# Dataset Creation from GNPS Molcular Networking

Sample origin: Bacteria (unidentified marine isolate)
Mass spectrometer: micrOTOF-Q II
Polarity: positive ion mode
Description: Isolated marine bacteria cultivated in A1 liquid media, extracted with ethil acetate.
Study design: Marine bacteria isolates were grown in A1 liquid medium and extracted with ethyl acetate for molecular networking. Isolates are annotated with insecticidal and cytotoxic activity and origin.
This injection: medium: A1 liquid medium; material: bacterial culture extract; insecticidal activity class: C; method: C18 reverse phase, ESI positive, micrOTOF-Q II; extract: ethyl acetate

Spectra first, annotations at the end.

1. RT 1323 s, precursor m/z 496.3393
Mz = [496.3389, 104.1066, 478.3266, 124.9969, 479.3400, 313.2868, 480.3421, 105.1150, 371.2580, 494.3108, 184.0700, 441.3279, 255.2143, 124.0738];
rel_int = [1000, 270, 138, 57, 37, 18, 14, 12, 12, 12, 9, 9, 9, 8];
assignment = ["precursor", "C5H14NO+", "C24H49NO6P+ loss of H2O", "", "", "C23H37+", "", "", "", "", "", "", "", ""]
2. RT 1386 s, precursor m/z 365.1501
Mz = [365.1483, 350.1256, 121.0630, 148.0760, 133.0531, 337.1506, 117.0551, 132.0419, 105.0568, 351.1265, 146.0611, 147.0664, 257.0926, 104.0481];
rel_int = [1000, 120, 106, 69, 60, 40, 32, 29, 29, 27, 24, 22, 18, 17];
assignment = ["precursor", "C20H18N2O4+•", "C8H9O+", "C9H10NO+", "", "C20H21N2O3+ loss of CO", "C5H9O3+", "", "C7H7N+•", "", "", "C9H9NO+•", "C14H13N2O3+", "C7H6N+"]
3. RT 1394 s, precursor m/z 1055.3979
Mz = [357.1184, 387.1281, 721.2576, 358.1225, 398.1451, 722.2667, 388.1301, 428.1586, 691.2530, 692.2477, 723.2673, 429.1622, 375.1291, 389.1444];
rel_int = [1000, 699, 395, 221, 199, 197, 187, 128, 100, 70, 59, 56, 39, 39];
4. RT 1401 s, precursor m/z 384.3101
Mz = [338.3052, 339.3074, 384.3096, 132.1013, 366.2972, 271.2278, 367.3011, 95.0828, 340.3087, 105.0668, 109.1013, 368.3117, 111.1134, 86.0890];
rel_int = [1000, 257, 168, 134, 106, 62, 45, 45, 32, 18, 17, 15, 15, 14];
assignment = ["C21H40NO2+ loss of CH2O2", "", "precursor", "C6H14NO2+", "C22H40NO3+ loss of H2O", "", "", "", "", "", "", "", "", ""]
5. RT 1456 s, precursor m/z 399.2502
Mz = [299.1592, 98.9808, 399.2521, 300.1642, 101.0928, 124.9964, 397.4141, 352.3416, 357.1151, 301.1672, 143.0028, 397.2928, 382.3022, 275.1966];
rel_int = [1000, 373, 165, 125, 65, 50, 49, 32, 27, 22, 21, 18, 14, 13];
assignment = ["C12H28O6P+", "", "precursor", "", "", "", "", "", "", "", "", "", "", ""]
6. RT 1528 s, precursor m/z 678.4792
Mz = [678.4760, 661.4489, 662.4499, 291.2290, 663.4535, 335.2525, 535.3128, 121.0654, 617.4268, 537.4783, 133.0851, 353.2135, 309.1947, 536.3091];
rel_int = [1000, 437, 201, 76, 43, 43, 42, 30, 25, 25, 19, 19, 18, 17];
assignment = ["precursor", "C35H65O11+ loss of NH3", "", "C19H31O2+", "", "", "C26H47O11+", "C8H9O+", "C33H61O10+ loss of C2H7NO", "", "C6H13O3+", "C16H33O8+", "", ""]
7. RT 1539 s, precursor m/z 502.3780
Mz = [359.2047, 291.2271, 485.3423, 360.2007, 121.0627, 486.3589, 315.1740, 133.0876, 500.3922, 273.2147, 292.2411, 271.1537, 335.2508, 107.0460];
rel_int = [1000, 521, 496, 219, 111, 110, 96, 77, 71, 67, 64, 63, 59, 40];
assignment = ["C18H31O7+", "", "C27H49O7+ loss of NH3", "C17H30NO7+", "", "", "", "", "", "", "", "C14H23O5+", "", ""]
8. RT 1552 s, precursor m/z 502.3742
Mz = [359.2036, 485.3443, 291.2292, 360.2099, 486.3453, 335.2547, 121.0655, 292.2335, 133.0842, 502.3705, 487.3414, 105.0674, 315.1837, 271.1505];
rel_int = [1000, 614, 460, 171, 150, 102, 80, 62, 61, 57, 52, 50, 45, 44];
assignment = ["C18H31O7+", "C27H49O7+ loss of NH3", "", "", "", "", "", "", "", "precursor", "", "", "", ""]

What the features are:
1 (496.3393): The ion is C24H51NO7P+. Class: Glycerophospholipids.
2 (365.1501): Likely formula C21H20N2O4 ([M+H]+, ion C21H21N2O4+).
3 (1055.3979): Unknown.
4 (384.3101): The ion is C22H42NO4+. Class: Carboxylic acids and derivatives.
5 (399.2502): Tri(butoxyethyl)phosphate, CCCCOCCOP(=O)(OCCOCCCC)OCCOCCCC or a close isomer (C18H39O7P, [M+H]+).
Chance of each structure for C18H39O7P [M+H]+: Tri(butoxyethyl)phosphate, CCCCOCCOP(=O)(OCCOCCCC)OCCOCCCC 57% | tris[1-(2-methylpropoxy)ethyl] phosphate, CC(C)COC(C)OP(=O)(OC(C)OCC(C)C)OC(C)OCC(C)C 16% | none of these 27%
6 (678.4792): Likely formula C35H64O11 ([M+NH4]+, ion C35H68NO11+).
Chance of each structure for C35H64O11 [M+NH4]+: CCCCCCCCCc1ccc(OCCOCCOCCOCCOCCOCCOCCOCCOCCOCCO)cc1 49% | CC(C)CCCCCCc1ccc(OCCOCCOCCOCCOCCOCCOCCOCCOCCOCCO)cc1 4% | CCCCCCCCCc1ccccc1OCCOCCOCCOCCOCCOCCOCCOCCOCCOCCO 4% | CC(C)C(C)CC(C)(C)c1ccc(OCCOCCOCCOCCOCCOCCOCCOCCOCCOCCO)cc1 4% | CCCCCCC(C)(C)c1ccc(OCCOCCOCCOCCOCCOCCOCCOCCOCCOCCO)cc1 4% | none of these 35%
7 (502.3780): The ion is C27H52NO7+.
8 (502.3742): Likely formula C27H48O7 ([M+NH4]+, ion C27H52NO7+).
Chance of each structure for C27H48O7 [M+NH4]+: CCCCCCC(C)(C)c1ccc(OCCOCCOCCOCCOCCOCCO)cc1 16% | CCCCCCCCCc1ccc(OCCOCCOCCOCCOCCOCCO)cc1 4% | none of these 80%
